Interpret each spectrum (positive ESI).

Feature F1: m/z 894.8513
894.8501=100 "precursor"
607.5665=90 "C39H75O4+"
579.5351=50 "C37H71O4+"
Interpretation: Ion C56H112NO6+, likely [M+NH4]+ of C56H108O6; structure open. Class: Glycerolipids. (p = 0.99). Eluted at 11.1 min.

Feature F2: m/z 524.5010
524.5012=33 "precursor"
506.4905=100 "C33H64NO2+ (loss of H2O)"
488.4775=7
254.2495=7 "C16H32NO+"
236.2369=57 "C16H30N+"
Interpretation: Ion formula probably C33H66NO3+. This ion alone may not settle the call. (p = 0.81). Eluted at 6.5 min.

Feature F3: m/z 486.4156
486.4165=100 "precursor"
469.3898=83 "C28H53O5+ (loss of NH3)"
353.3033=30 "C22H41O3+"
253.2860=35
199.0959=14 "C10H15O4+"
183.2066=3
169.1931=4
155.1773=3
141.1630=3 "C10H21+"
127.1468=4 "C9H19+"
113.1314=3
101.0225=3
88.1116=6
85.1017=5 "C6H13+"
71.0860=7 "C5H11+"
59.0619=5
57.0702=5 "C4H9+"
Interpretation: Ion C28H56NO5+, likely [M+NH4]+ of C28H52O5; structure open. (p = 0.97). Eluted at 5.6 min.

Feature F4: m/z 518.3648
518.3721=92 "precursor"
501.3698=8
501.3418=6 "C27H49O8+ (loss of NH3)"
483.3600=16
441.3366=9
441.3174=33 "C25H45O6+ (loss of C2H7NO2)"
381.3031=100 "C26H39NO+•"
313.2701=4
265.2530=4
245.1355=3
227.1211=3
159.0640=71 "C7H11O4+"
Interpretation: Composition C27H52NO8+; not identified further. (p = 1.00). Eluted at 0.1 min.

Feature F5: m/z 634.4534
634.4525=100 "precursor"
617.4230=12 "C33H61O10+ (loss of NH3)"
509.8553=1
491.2809=1 "C24H43O10+"
335.2544=1
291.2284=3
247.2076=2
177.1121=1 "C8H17O4+"
133.0854=2 "C6H13O3+"
Interpretation: Nonoxynol-9, CCCCCCCCCc1ccc(OCCOCCOCCOCCOCCOCCOCCOCCOCCO)cc1 or a close isomer (C33H60O10, [M+NH4]+). Class: Phenol ethers. (p = 0.98). Eluted at 11.0 min.
Chance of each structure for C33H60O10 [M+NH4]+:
- Nonoxynol-9, CCCCCCCCCc1ccc(OCCOCCOCCOCCOCCOCCOCCOCCOCCO)cc1: 32%
- CCC(C)CCC(CC)c1ccc(OCCOCCOCCOCCOCCOCCOCCOCCOCCO)cc1: 7%
- CCC(C)CC(C)(CC)c1ccc(OCCOCCOCCOCCOCCOCCOCCOCCOCCO)cc1: 6%
- CCCCCCC(C)(C)c1ccc(OCCOCCOCCOCCOCCOCCOCCOCCOCCO)cc1: 4%
- something else: 51%

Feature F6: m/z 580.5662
562.5554=100 "C37H72NO2+ (loss of H2O)"
544.5439=10 "C37H70NO+ (loss of 2 H2O)"
302.1437=64
301.1409=60
292.2998=9 "C20H38N+"
282.2790=6 "C18H36NO+"
264.2676=48 "C18H34N+"
252.2690=4
Interpretation: ceramide; Cer 18:1;O2/19:0; C37H73NO3; [M+H]+. Eluted at 7.7 min.

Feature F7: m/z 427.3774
427.3762=100 "precursor"
410.4014=9
383.1781=9
382.4099=9
315.2536=21 "C18H35O4+"
297.2400=13 "C18H33O3+"
203.1294=8
185.1166=97 "C10H17O3+"
149.0198=4
139.1107=15 "C9H15O+"
121.1010=10 "C9H13+"
93.0707=4
88.1120=6
71.0878=3
69.0763=3
59.0620=4
Interpretation: Ion C26H51O4+, likely [M+H]+ of C26H50O4; structure open. Class: Fatty Acyls. (p = 0.97). Eluted at 5.5 min.
Chance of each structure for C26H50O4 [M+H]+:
- Dioctyl sebacate, CCCCCCCCOC(=O)CCCCCCCCC(=O)OCCCCCCCC: 30%
- bis (2ethylhexyl) sebacate, CCCCC(CC)COC(=O)CCCCCCCCC(=O)OCC(CC)CCCC: 14%
- bis(6-methylheptyl) decanedioate, CC(C)CCCCCOC(=O)CCCCCCCCC(=O)OCCCCCC(C)C: 4%
- something else: 52%

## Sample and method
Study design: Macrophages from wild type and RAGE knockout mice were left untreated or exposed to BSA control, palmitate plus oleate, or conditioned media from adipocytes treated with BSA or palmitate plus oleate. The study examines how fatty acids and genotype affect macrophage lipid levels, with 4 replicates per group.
Method: QTOF positive mode
Run type: standard
Material: lipid standards
Study: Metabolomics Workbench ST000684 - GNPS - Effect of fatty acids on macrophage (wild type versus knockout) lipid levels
